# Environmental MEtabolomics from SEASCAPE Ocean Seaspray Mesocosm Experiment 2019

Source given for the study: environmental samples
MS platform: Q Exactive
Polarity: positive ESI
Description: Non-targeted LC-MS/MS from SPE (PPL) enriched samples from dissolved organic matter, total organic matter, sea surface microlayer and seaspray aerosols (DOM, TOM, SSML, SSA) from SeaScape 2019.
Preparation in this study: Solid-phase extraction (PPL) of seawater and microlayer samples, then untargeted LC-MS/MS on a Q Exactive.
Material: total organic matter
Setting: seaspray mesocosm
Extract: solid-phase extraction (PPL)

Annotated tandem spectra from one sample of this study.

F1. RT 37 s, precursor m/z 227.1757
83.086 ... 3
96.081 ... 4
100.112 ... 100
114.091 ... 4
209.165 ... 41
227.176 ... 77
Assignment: The ion is C12H23N2O2+. Estimated probability 1.00.
Peaks: 100.112 C6H14N+ loss of C6H9NO2 | 114.091 C6H12NO+ loss of C6H11NO | 209.165 C12H21N2O+ loss of H2O | 227.176 C12H23N2O2+ (precursor)

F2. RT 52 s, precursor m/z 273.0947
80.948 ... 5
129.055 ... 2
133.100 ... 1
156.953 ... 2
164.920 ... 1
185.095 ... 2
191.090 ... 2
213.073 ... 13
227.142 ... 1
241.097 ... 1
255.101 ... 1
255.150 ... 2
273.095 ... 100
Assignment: Ion C10H18NaO7+, likely [M+Na]+ of C10H18O7; structure open. Estimated probability 0.96.
Peaks: 129.055 C6H9O3+ loss of C4H9NaO4 | 213.073 C8H14NaO5+ loss of C2H4O2 | 273.095 C10H18NaO7+ (precursor)

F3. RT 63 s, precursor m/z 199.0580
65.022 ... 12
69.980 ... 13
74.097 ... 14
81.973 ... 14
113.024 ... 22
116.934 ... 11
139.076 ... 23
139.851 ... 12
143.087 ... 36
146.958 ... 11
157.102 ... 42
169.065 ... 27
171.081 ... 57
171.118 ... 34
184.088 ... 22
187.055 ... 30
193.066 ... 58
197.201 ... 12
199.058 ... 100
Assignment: No confident match or formula.

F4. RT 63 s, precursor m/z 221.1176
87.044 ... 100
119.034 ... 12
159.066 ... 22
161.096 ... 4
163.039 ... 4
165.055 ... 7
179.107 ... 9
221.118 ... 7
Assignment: The ion is C13H17O3+. Estimated probability 0.97.
Peaks: 87.044 C4H7O2+ loss of C9H10O | 161.096 C11H13O+ loss of C2H4O2 | 165.055 C9H9O3+ loss of C4H8 | 179.107 C11H15O2+ loss of C2H2O | 221.118 C13H17O3+ (precursor)

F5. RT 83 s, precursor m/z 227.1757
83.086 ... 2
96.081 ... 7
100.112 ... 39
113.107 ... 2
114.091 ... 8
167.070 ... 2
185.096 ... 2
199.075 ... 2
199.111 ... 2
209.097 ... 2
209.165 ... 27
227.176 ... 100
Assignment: The ion is C12H23N2O2+. Estimated probability 0.99.
Peaks: 96.081 C6H10N+ loss of C6H13NO2 | 100.112 C6H14N+ loss of C6H9NO2 | 113.107 C6H13N2+ loss of C6H10O2 | 114.091 C6H12NO+ loss of C6H11NO | 209.165 C12H21N2O+ loss of H2O | 227.176 C12H23N2O2+ (precursor)

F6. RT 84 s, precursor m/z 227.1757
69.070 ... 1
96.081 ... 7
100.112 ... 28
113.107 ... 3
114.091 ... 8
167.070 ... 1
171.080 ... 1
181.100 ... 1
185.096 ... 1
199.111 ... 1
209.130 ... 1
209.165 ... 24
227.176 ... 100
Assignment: The ion is C12H23N2O2+. Estimated probability 0.99.
Peaks: 96.081 C6H10N+ loss of C6H13NO2 | 100.112 C6H14N+ loss of C6H9NO2 | 113.107 C6H13N2+ loss of C6H10O2 | 114.091 C6H12NO+ loss of C6H11NO | 209.165 C12H21N2O+ loss of H2O | 227.176 C12H23N2O2+ (precursor)

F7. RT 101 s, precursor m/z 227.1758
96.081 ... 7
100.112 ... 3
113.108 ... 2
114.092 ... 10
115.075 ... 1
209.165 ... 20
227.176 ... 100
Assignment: The ion is C12H23N2O2+. Estimated probability 0.99.
Peaks: 96.081 C6H10N+ loss of C6H13NO2 | 100.112 C6H14N+ loss of C6H9NO2 | 113.108 C6H13N2+ loss of C6H10O2 | 114.092 C6H12NO+ loss of C6H11NO | 115.075 C6H11O2+ loss of C6H12N2 | 209.165 C12H21N2O+ loss of H2O | 227.176 C12H23N2O2+ (precursor)

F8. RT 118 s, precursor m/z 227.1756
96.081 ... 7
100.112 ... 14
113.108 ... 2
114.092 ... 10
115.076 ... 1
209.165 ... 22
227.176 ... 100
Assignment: The ion is C12H23N2O2+. Estimated probability 0.99.
Peaks: 96.081 C6H10N+ loss of C6H13NO2 | 100.112 C6H14N+ loss of C6H9NO2 | 113.108 C6H13N2+ loss of C6H10O2 | 114.092 C6H12NO+ loss of C6H11NO | 209.165 C12H21N2O+ loss of H2O | 227.176 C12H23N2O2+ (precursor)

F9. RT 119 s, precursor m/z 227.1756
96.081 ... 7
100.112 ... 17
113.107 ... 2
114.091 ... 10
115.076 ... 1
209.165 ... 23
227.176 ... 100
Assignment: The ion is C12H23N2O2+. Estimated probability 0.99.
Peaks: 96.081 C6H10N+ loss of C6H13NO2 | 100.112 C6H14N+ loss of C6H9NO2 | 113.107 C6H13N2+ loss of C6H10O2 | 114.091 C6H12NO+ loss of C6H11NO | 209.165 C12H21N2O+ loss of H2O | 227.176 C12H23N2O2+ (precursor)

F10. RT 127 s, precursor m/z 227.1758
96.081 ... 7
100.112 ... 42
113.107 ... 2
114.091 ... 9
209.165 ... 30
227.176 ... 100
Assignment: The ion is C12H23N2O2+. Estimated probability 0.99.
Peaks: 96.081 C6H10N+ loss of C6H13NO2 | 100.112 C6H14N+ loss of C6H9NO2 | 113.107 C6H13N2+ loss of C6H10O2 | 114.091 C6H12NO+ loss of C6H11NO | 209.165 C12H21N2O+ loss of H2O | 227.176 C12H23N2O2+ (precursor)

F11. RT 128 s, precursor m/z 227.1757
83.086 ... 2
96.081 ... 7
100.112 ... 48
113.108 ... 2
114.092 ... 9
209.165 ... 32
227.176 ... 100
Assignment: The ion is C12H23N2O2+. Estimated probability 0.99.
Peaks: 96.081 C6H10N+ loss of C6H13NO2 | 100.112 C6H14N+ loss of C6H9NO2 | 113.108 C6H13N2+ loss of C6H10O2 | 114.092 C6H12NO+ loss of C6H11NO | 209.165 C12H21N2O+ loss of H2O | 227.176 C12H23N2O2+ (precursor)

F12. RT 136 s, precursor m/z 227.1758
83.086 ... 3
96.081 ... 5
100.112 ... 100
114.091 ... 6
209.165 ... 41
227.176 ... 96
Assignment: The ion is C12H23N2O2+. Estimated probability 1.00.
Peaks: 96.081 C6H10N+ loss of C6H13NO2 | 100.112 C6H14N+ loss of C6H9NO2 | 114.091 C6H12NO+ loss of C6H11NO | 209.165 C12H21N2O+ loss of H2O | 227.176 C12H23N2O2+ (precursor)

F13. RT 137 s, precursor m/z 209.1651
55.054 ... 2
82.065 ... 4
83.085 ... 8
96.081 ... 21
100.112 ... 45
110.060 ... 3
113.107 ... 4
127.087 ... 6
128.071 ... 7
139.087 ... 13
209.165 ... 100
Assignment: The ion is C12H21N2O+. Estimated probability 0.99.
Peaks: 55.054 C4H7+ loss of C8H14N2O | 82.065 C5H8N+ loss of C7H13NO | 83.085 C6H11+ loss of C6H10N2O | 96.081 C6H10N+ loss of C6H11NO | 100.112 C6H14N+ loss of C6H7NO | 110.060 C6H8NO+ loss of C6H13N | 113.107 C6H13N2+ loss of C6H8O | 127.087 C6H11N2O+ loss of C6H10 | 139.087 C7H11N2O+ loss of C5H10 | 209.165 C12H21N2O+ (precursor)

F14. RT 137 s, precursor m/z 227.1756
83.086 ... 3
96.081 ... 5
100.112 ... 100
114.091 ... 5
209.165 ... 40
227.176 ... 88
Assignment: The ion is C12H23N2O2+. Estimated probability 1.00.
Peaks: 96.081 C6H10N+ loss of C6H13NO2 | 100.112 C6H14N+ loss of C6H9NO2 | 114.091 C6H12NO+ loss of C6H11NO | 209.165 C12H21N2O+ loss of H2O | 227.176 C12H23N2O2+ (precursor)

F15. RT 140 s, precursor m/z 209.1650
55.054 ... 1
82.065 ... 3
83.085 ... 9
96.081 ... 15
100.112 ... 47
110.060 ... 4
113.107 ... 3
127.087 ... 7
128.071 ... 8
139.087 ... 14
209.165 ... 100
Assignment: The ion is C12H21N2O+. Estimated probability 0.99.
Peaks: 82.065 C5H8N+ loss of C7H13NO | 83.085 C6H11+ loss of C6H10N2O | 96.081 C6H10N+ loss of C6H11NO | 100.112 C6H14N+ loss of C6H7NO | 110.060 C6H8NO+ loss of C6H13N | 113.107 C6H13N2+ loss of C6H8O | 127.087 C6H11N2O+ loss of C6H10 | 139.087 C7H11N2O+ loss of C5H10 | 209.165 C12H21N2O+ (precursor)

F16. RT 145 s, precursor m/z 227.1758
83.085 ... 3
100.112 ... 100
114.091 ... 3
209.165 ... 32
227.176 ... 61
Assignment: The ion is C12H23N2O2+. Estimated probability 1.00.
Peaks: 100.112 C6H14N+ loss of C6H9NO2 | 209.165 C12H21N2O+ loss of H2O | 227.176 C12H23N2O2+ (precursor)

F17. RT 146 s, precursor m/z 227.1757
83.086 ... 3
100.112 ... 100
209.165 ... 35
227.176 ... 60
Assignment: The ion is C12H23N2O2+. Estimated probability 1.00.
Peaks: 100.112 C6H14N+ loss of C6H9NO2 | 209.165 C12H21N2O+ loss of H2O | 227.176 C12H23N2O2+ (precursor)

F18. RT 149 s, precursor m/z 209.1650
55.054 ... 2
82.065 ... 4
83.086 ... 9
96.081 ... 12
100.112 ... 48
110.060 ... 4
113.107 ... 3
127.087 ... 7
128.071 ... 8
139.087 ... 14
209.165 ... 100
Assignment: The ion is C12H21N2O+. Estimated probability 0.99.
Peaks: 82.065 C5H8N+ loss of C7H13NO | 83.086 C6H11+ loss of C6H10N2O | 96.081 C6H10N+ loss of C6H11NO | 100.112 C6H14N+ loss of C6H7NO | 110.060 C6H8NO+ loss of C6H13N | 113.107 C6H13N2+ loss of C6H8O | 127.087 C6H11N2O+ loss of C6H10 | 139.087 C7H11N2O+ loss of C5H10 | 209.165 C12H21N2O+ (precursor)

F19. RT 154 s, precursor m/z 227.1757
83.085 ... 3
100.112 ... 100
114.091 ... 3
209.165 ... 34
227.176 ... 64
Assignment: The ion is C12H23N2O2+. Estimated probability 1.00.
Peaks: 100.112 C6H14N+ loss of C6H9NO2 | 209.165 C12H21N2O+ loss of H2O | 227.176 C12H23N2O2+ (precursor)

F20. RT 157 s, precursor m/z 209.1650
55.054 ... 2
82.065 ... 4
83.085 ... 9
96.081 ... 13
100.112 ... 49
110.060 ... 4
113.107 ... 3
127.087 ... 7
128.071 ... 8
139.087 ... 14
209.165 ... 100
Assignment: The ion is C12H21N2O+. Estimated probability 0.99.
Peaks: 82.065 C5H8N+ loss of C7H13NO | 83.085 C6H11+ loss of C6H10N2O | 96.081 C6H10N+ loss of C6H11NO | 100.112 C6H14N+ loss of C6H7NO | 110.060 C6H8NO+ loss of C6H13N | 113.107 C6H13N2+ loss of C6H8O | 127.087 C6H11N2O+ loss of C6H10 | 139.087 C7H11N2O+ loss of C5H10 | 209.165 C12H21N2O+ (precursor)

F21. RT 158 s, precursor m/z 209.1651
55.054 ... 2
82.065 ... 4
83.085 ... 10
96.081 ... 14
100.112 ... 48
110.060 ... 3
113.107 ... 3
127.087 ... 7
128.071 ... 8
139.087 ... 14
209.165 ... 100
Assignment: The ion is C12H21N2O+. Estimated probability 0.99.
Peaks: 82.065 C5H8N+ loss of C7H13NO | 83.085 C6H11+ loss of C6H10N2O | 96.081 C6H10N+ loss of C6H11NO | 100.112 C6H14N+ loss of C6H7NO | 110.060 C6H8NO+ loss of C6H13N | 113.107 C6H13N2+ loss of C6H8O | 127.087 C6H11N2O+ loss of C6H10 | 139.087 C7H11N2O+ loss of C5H10 | 209.165 C12H21N2O+ (precursor)

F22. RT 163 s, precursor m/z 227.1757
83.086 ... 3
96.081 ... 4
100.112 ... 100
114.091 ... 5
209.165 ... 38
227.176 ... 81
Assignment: The ion is C12H23N2O2+. Estimated probability 1.00.
Peaks: 96.081 C6H10N+ loss of C6H13NO2 | 100.112 C6H14N+ loss of C6H9NO2 | 114.091 C6H12NO+ loss of C6H11NO | 209.165 C12H21N2O+ loss of H2O | 227.176 C12H23N2O2+ (precursor)

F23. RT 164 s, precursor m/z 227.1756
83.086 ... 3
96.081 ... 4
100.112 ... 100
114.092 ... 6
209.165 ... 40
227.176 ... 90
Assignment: The ion is C12H23N2O2+. Estimated probability 1.00.
Peaks: 96.081 C6H10N+ loss of C6H13NO2 | 100.112 C6H14N+ loss of C6H9NO2 | 114.092 C6H12NO+ loss of C6H11NO | 209.165 C12H21N2O+ loss of H2O | 227.176 C12H23N2O2+ (precursor)

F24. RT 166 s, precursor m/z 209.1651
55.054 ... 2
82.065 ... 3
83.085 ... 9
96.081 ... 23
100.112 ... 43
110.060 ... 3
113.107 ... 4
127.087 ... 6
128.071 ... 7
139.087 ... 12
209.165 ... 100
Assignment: The ion is C12H21N2O+. Estimated probability 0.99.
Peaks: 82.065 C5H8N+ loss of C7H13NO | 83.085 C6H11+ loss of C6H10N2O | 96.081 C6H10N+ loss of C6H11NO | 100.112 C6H14N+ loss of C6H7NO | 110.060 C6H8NO+ loss of C6H13N | 113.107 C6H13N2+ loss of C6H8O | 127.087 C6H11N2O+ loss of C6H10 | 139.087 C7H11N2O+ loss of C5H10 | 209.165 C12H21N2O+ (precursor)

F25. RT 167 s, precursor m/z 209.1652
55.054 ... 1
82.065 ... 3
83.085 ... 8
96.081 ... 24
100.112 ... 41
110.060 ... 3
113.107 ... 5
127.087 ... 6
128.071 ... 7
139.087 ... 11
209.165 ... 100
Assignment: The ion is C12H21N2O+. Estimated probability 0.99.
Peaks: 82.065 C5H8N+ loss of C7H13NO | 83.085 C6H11+ loss of C6H10N2O | 96.081 C6H10N+ loss of C6H11NO | 100.112 C6H14N+ loss of C6H7NO | 110.060 C6H8NO+ loss of C6H13N | 113.107 C6H13N2+ loss of C6H8O | 127.087 C6H11N2O+ loss of C6H10 | 139.087 C7H11N2O+ loss of C5H10 | 209.165 C12H21N2O+ (precursor)
